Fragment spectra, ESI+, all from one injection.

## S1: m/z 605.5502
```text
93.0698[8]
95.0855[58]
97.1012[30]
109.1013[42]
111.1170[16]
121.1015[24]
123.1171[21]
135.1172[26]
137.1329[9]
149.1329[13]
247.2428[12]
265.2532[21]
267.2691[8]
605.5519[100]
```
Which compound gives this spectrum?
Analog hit: DG 34:1 | [M+H-H2O]+ | delta +28.0313 | +C2H4. That gives C39H73O4+. The link is tentative. It comes off at 1725 s.
Peak assignments: 93.0698 = C7H9+; 95.0855 = C7H11+; 97.1012 = C7H13+; 109.1013 = C8H13+; 111.1170 = C8H15+; 121.1015 = C9H13+; 123.1171 = C9H15+; 135.1172 = C10H15+; 137.1329 = C10H17+; 149.1329 = C11H17+; 247.2428 = C18H31+; 265.2532 = C18H33O+; 267.2691 = C18H35O+; 605.5519 = C39H73O4+ (precursor)

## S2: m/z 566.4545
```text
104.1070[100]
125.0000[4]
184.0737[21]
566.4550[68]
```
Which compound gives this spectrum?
Ion formula C30H65NO6P+; adduct and structure open. Likely class: Glycerophospholipids. It comes off at 878 s.
Peak assignments: 104.1070 = C5H14NO+; 125.0000 = C2H6O4P+; 184.0737 = C5H15NO4P+; 566.4550 = C30H65NO6P+ (precursor)

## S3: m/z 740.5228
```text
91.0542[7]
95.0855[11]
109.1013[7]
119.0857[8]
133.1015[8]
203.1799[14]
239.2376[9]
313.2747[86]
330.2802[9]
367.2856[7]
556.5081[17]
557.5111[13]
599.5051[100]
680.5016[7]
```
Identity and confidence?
Lipid PE 36:4 (C41H74NO8P, [M+H]+); chains and positions are not fixed. It comes off at 1154 s.
Peak assignments: 91.0542 = C7H7+; 95.0855 = C7H11+; 109.1013 = C8H13+; 119.0857 = C9H11+; 133.1015 = C10H13+; 203.1799 = C15H23+; 239.2376 = C16H31O+; 313.2747 = C19H37O3+; 330.2802 = C22H36NO+; 367.2856 = C22H39O4+; 556.5081 = C37H66NO2+; 599.5051 = C39H67O4+; 680.5016 = C39H71NO6P+ (C2H4O2 lost)

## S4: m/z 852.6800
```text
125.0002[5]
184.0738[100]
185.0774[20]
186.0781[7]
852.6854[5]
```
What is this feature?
[M+H]+ of PC O-42:4, C50H94NO7P (rule-based lipid annotation). Only the total of carbons and double bonds is known. It comes off at 1372 s.
Peak assignments: 125.0002 = C2H6O4P+; 184.0738 = C5H15NO4P+; 852.6854 = C50H95NO7P+ (precursor)

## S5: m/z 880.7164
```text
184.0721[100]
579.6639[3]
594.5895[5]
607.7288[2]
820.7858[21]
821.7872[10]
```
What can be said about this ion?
[M+H]+ of PC O-44:4, C52H98NO7P (rule-based lipid annotation). Only the total of carbons and double bonds is known. It comes off at 1488 s.

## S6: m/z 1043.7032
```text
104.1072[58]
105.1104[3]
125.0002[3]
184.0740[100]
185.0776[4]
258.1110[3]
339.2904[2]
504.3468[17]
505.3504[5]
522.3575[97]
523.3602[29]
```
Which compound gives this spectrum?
Ion formula C52H105N2O14P2+; adduct and structure open. Likely class: Glycerophospholipids. It comes off at 466 s.
Peak assignments: 104.1072 = C5H14NO+; 184.0740 = C5H15NO4P+

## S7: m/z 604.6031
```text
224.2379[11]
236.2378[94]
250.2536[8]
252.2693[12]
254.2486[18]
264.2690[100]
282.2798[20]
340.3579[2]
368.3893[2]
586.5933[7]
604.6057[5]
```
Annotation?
Lipid: Cer 40:1;O2 (C40H79NO3, [M+H-H2O]+). Sum composition; the individual chains are not resolved. It comes off at 1478 s.
Peak assignments: 224.2379 = C15H30N+; 236.2378 = C16H30N+; 250.2536 = C17H32N+; 252.2693 = C17H34N+; 254.2486 = C16H32NO+; 264.2690 = C18H34N+; 282.2798 = C18H36NO+; 586.5933 = C40H76NO+ (H2O lost); 604.6057 = C40H78NO2+ (precursor)

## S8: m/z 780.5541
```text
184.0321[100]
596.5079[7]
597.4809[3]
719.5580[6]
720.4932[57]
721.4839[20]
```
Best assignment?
C44H79NO8P+; most likely C44H78NO8P as [M+H]+. No structure assigned. Likely class: Glycerophospholipids. It comes off at 1032 s.
Peak assignments: 721.4839 = C41H70O8P+ (C3H9N lost)

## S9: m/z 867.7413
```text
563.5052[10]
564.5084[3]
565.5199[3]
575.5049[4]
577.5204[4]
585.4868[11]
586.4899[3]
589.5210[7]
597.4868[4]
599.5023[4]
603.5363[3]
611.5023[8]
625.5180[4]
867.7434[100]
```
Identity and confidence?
C54H100NaO6+; most likely C54H100O6 as [M+Na]+. No structure assigned. Likely class: Glycerolipids. It comes off at 1680 s.
Peak assignments: 563.5052 = C36H67O4+; 565.5199 = C36H69O4+; 575.5049 = C37H67O4+; 577.5204 = C37H69O4+; 589.5210 = C38H69O4+; 597.4868 = C37H66NaO4+; 603.5363 = C39H71O4+; 611.5023 = C38H68NaO4+; 625.5180 = C39H70NaO4+; 867.7434 = C54H100NaO6+ (precursor)

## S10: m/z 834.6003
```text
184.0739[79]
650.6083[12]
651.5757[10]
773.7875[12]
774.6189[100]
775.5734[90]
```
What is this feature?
Lipid: PC 40:6 (C48H84NO8P, [M+H]+). It comes off at 1183 s.
Peak assignments: 184.0739 = C5H15NO4P+; 650.6083 = C41H80NO4+

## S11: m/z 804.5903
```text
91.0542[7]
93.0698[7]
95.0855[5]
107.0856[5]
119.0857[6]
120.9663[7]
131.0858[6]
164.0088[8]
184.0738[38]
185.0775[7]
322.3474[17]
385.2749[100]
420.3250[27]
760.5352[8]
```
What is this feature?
Ion formula C47H83NO7P+; adduct and structure open. Likely class: Glycerophospholipids. It comes off at 1367 s.
Peak assignments: 91.0542 = C7H7+; 93.0698 = C7H9+; 95.0855 = C7H11+; 107.0856 = C8H11+; 119.0857 = C9H11+; 131.0858 = C10H11+; 184.0738 = C5H15NO4P+; 322.3474 = C22H44N+; 385.2749 = C25H37O3+

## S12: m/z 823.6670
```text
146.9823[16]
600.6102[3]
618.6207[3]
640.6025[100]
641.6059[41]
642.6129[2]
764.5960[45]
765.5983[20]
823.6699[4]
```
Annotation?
C46H93N2NaO6P+; most likely C46H93N2O6P as [M+Na]+. No structure assigned. Likely class: Sphingolipids. It comes off at 1421 s.
Peak assignments: 146.9823 = C2H5NaO4P+; 764.5960 = C43H84NNaO6P+ (C3H9N lost); 823.6699 = C46H93N2NaO6P+ (precursor)

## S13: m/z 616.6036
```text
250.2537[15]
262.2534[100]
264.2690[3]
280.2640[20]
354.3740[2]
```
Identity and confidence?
Ion formula C41H78NO2+; adduct and structure open. Likely class: Fatty Acyls. It comes off at 1449 s.
Peak assignments: 250.2537 = C17H32N+; 262.2534 = C18H32N+; 280.2640 = C18H34NO+

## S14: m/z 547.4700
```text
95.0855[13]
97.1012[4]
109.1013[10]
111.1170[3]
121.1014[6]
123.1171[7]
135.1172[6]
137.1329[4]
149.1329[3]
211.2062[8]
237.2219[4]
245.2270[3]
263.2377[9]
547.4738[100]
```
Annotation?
C35H63O4+; most likely C35H64O5 as [M+H-H2O]+. No structure assigned. Likely class: Glycerolipids. It comes off at 1634 s.
Peak assignments: 95.0855 = C7H11+; 97.1012 = C7H13+; 109.1013 = C8H13+; 111.1170 = C8H15+; 121.1014 = C9H13+; 123.1171 = C9H15+; 135.1172 = C10H15+; 137.1329 = C10H17+; 149.1329 = C11H17+; 211.2062 = C14H27O+; 237.2219 = C16H29O+; 245.2270 = C18H29+; 263.2377 = C18H31O+; 547.4738 = C35H63O4+ (precursor)

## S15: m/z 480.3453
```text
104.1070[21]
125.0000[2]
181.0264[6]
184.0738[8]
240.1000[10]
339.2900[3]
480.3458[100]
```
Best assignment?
C24H51NO6P+; most likely C24H50NO6P as [M+H]+. No structure assigned. Likely class: Glycerophospholipids. It comes off at 490 s.
Peak assignments: 104.1070 = C5H14NO+; 125.0000 = C2H6O4P+; 181.0264 = C5H10O5P+; 184.0738 = C5H15NO4P+; 240.1000 = C8H19NO5P+; 339.2900 = C21H39O3+; 480.3458 = C24H51NO6P+ (precursor)

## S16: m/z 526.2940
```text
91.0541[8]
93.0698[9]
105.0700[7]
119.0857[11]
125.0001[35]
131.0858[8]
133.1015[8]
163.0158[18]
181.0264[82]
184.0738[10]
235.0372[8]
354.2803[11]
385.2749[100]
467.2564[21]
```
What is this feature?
Ion formula C27H45NO7P+; adduct and structure open. Likely class: Glycerophospholipids. It comes off at 401 s.
Peak assignments: 91.0541 = C7H7+; 93.0698 = C7H9+; 105.0700 = C8H9+; 119.0857 = C9H11+; 125.0001 = C2H6O4P+; 131.0858 = C10H11+; 133.1015 = C10H13+; 163.0158 = C5H8O4P+; 181.0264 = C5H10O5P+; 184.0738 = C5H15NO4P+; 235.0372 = C8H12O6P+; 354.2803 = C24H36NO+; 385.2749 = C25H37O3+; 467.2564 = C25H40O6P+ (C2H5NO lost)

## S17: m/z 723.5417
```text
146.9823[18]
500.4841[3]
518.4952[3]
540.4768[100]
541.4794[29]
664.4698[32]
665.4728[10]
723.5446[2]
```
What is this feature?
C39H77N2NaO6P+; most likely C39H77N2O6P as [M+Na]+. No structure assigned. Likely class: Sphingolipids. It comes off at 975 s.
Peak assignments: 146.9823 = C2H5NaO4P+; 664.4698 = C36H68NNaO6P+ (C3H9N lost); 723.5446 = C39H77N2NaO6P+ (precursor)

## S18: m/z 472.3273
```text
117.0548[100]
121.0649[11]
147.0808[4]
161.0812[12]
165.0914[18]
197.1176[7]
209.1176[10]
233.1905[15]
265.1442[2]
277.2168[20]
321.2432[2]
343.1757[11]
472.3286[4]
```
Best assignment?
C25H46NO7+; most likely C25H42O7 as [M+NH4]+. No structure assigned. Likely class: Benzene and substituted derivatives. It comes off at 390 s.
Candidates for C25H42O7 [M+NH4]+, with the chance of each: COC(=O)COCCOCCOCCOCCOc1ccc(C(C)(C)CC(C)(C)C)cc1 (in silico), p=0.21; CCCCCCCCc1ccc(OCCOCCOCCOCCOCC(=O)OC)cc1, p=0.04; something else, p=0.75
Peak assignments: 117.0548 = C5H9O3+; 121.0649 = C8H9O+; 161.0812 = C7H13O4+; 165.0914 = C10H13O2+; 197.1176 = C11H17O3+; 209.1176 = C12H17O3+; 233.1905 = C16H25O+; 277.2168 = C18H29O2+; 343.1757 = C17H27O7+; 472.3286 = C25H46NO7+ (precursor)

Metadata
Source: Homo sapiens
Instrument: LTQ Velos ETD
Method: LC-MS/MS lipidomics positive mode
Clinical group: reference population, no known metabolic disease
Material: blood plasma
Study: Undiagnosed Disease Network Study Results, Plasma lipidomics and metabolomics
